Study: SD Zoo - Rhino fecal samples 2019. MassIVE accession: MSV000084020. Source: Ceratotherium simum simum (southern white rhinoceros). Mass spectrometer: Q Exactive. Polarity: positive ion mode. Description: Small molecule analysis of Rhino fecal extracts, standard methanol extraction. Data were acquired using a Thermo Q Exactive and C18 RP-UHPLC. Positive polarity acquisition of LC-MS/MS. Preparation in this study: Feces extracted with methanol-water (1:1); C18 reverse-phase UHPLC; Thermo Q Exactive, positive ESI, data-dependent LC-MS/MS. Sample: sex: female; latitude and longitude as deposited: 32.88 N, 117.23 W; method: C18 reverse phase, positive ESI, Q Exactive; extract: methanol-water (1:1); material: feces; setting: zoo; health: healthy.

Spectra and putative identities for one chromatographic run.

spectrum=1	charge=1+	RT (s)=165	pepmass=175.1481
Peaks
70.066|69, 81.070|74 <C6H9+ (loss of C7H10)>, 91.054|81 <C7H7+ (loss of C6H12)>, 95.085|216 <C7H11+ (loss of C6H8)>, 105.070|294 <C8H9+ (loss of C5H10)>
107.085|117 <C8H11+ (loss of C5H8)>, 119.086|467 <C9H11+ (loss of C4H8)>, 133.101|483 <C10H13+ (loss of C3H6)>, 147.117|138 <C11H15+ (loss of C2H4)>, 175.148|999 <C13H19+ (precursor)>
END
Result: Level 4: C13H19+.

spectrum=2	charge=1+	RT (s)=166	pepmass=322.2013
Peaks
55.055|112 <C4H7+>, 59.050|21 <C3H7O+>, 83.049|59 <C5H7O+>, 101.060|178 <C5H9O2+>, 176.143|44 <C12H18N+>
204.138|392 <C13H18NO+>, 222.149|264 <C13H20NO2+>, 257.972|22, 301.782|26, 322.201|999 <C18H28NO4+ (precursor)>
END
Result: The ion is C18H28NO4+.

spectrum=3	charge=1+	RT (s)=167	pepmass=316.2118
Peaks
84.081|275 <C5H10N+>, 86.097|16, 100.076|32, 101.060|54 <C5H9O2+>, 102.091|21
112.076|383 <C6H10NO+>, 130.086|999 <C6H12NO2+>, 131.089|45, 280.190|21, 316.212|261 <C16H30NO5+ (precursor)>
END
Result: Ion C16H30NO5+, likely [M+H]+ of C16H29NO5; structure open.

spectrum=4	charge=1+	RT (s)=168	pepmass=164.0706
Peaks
79.054|61 <C6H7+ (loss of C3H3NO2)>, 93.070|109 <C7H9+ (loss of C2HNO2)>, 107.085|190, 113.964|89, 119.085|50
121.101|72, 135.117|64, 136.076|999 <C8H10NO+ (loss of CO)>, 141.978|68, 164.070|285 <C9H10NO2+ (precursor)>
END
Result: The ion is C9H10NO2+.
Ranked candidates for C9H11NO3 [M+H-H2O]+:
  Tyrosine, NC(Cc1ccc(O)cc1)C(=O)O: 0.15
  2-(2-imino-6-oxocyclohexylidene)propanoic acid, CC(C(=O)O)=C1C(=N)CCCC1=O: 0.05
  CC(=O)c1c(CO)cnc(C)c1O: 0.04
  3-Hydroxyphenylalanine, NC(Cc1cccc(O)c1)C(=O)O: 0.03
  none of these: 0.73

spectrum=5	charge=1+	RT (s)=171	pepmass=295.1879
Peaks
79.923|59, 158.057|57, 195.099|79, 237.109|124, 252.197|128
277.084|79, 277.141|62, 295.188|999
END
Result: No annotation.

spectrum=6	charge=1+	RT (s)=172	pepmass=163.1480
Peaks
69.070|130 <C5H9+ (loss of C7H10)>, 79.054|96 <C6H7+ (loss of C6H12)>, 81.070|173 <C6H9+ (loss of C6H10)>, 83.086|67 <C6H11+ (loss of C6H8)>, 93.070|394 <C7H9+ (loss of C5H10)>
95.085|149 <C7H11+ (loss of C5H8)>, 107.085|999 <C8H11+ (loss of C4H8)>, 121.101|453 <C9H13+ (loss of C3H6)>, 135.117|213 <C10H15+ (loss of C2H4)>, 163.148|799 <C12H19+ (precursor)>
END
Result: The ion is C12H19+.

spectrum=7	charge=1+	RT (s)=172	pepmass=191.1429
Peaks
93.070|283 <C7H9+ (loss of C6H10O)>, 107.085|530 <C8H11+ (loss of C5H8O)>, 119.085|145 <C9H11+ (loss of C4H8O)>, 121.101|306 <C9H13+ (loss of C4H6O)>, 131.085|177 <C10H11+ (loss of C3H8O)>
135.117|175 <C10H15+ (loss of C3H4O)>, 145.101|157 <C11H13+ (loss of C2H6O)>, 163.148|324 <C12H19+ (loss of CO)>, 173.133|500 <C13H17+ (loss of H2O)>, 191.143|999 <C13H19O+ (precursor)>
END
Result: The ion is C13H19O+.

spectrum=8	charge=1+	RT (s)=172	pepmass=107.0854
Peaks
53.039|22, 65.039|61 <C5H5+ (loss of C3H6)>, 79.054|542 <C6H7+ (loss of C2H4)>, 91.054|946 <C7H7+ (loss of CH4)>, 92.057|31
92.062|28, 95.049|85, 97.008|90, 105.070|390, 107.085|999 <C8H11+ (precursor)>
END
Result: The ion is C8H11+. Possibly formed in the source.

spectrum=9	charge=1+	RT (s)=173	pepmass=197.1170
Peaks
91.054|89 <C7H7+>, 93.070|120 <C7H9+>, 107.086|403 <C8H11+ (loss of C3H6O3)>, 133.101|376 <C10H13+ (loss of CH2O2 + H2O)>, 135.117|617 <C10H15+ (loss of CH2O3)>
151.112|57 <C10H15O+ (loss of CH2O2)>, 161.096|353 <C11H13O+ (loss of 2 H2O)>, 179.107|999 <C11H15O2+ (loss of H2O)>, 180.110|53, 197.117|869 <C11H17O3+ (precursor)>
END
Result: Loliolide, C11H16O3, [M+H]+, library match (level 2). SMILES CC1(C)CC(O)CC2(C)OC(=O)C=C12

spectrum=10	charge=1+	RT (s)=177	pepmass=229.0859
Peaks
91.054|434 <C7H7+>, 107.049|999 <C7H7O+>, 111.044|153 <C6H7O2+>, 119.049|719 <C8H7O+>, 135.044|955 <C8H7O2+ (loss of C6H6O)>
145.065|128 <C10H9O+ (loss of C4H4O2)>, 165.070|177 <C13H9+ (loss of CH2O2 + H2O)>, 183.080|287 <C13H11O+ (loss of CH2O2)>, 211.075|188 <C14H11O2+ (loss of H2O)>, 229.086|681 <C14H13O3+ (precursor)>
END
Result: The ion is C14H13O3+. Class: Stilbenes.

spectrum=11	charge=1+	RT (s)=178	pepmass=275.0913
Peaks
86.060|220, 91.054|73 <C7H7+>, 107.049|163 <C7H7O+>, 119.049|200 <C8H7O+>, 135.044|370 <C8H7O2+>
211.076|101 <C14H11O2+ (loss of CH2O2 + H2O)>, 215.070|98 <C13H11O3+ (loss of C2H4O2)>, 229.086|999 <C14H13O3+ (loss of CH2O2)>, 230.089|86, 257.080|105 <C15H13O4+ (loss of H2O)>
END
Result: Ion C15H15O5+, likely [M+H]+ of C15H14O5; structure open.

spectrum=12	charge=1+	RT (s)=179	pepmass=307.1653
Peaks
126.091|43 <C7H12NO+>, 136.075|118 <C8H10NO+>, 138.091|466 <C8H12NO+>, 152.070|189 <C8H10NO2+>, 164.071|999 <C9H10NO2+>
165.074|31, 170.081|31, 182.081|225 <C9H12NO3+>, 288.194|29, 289.153|28
END
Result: The ion is C16H23N2O4+.
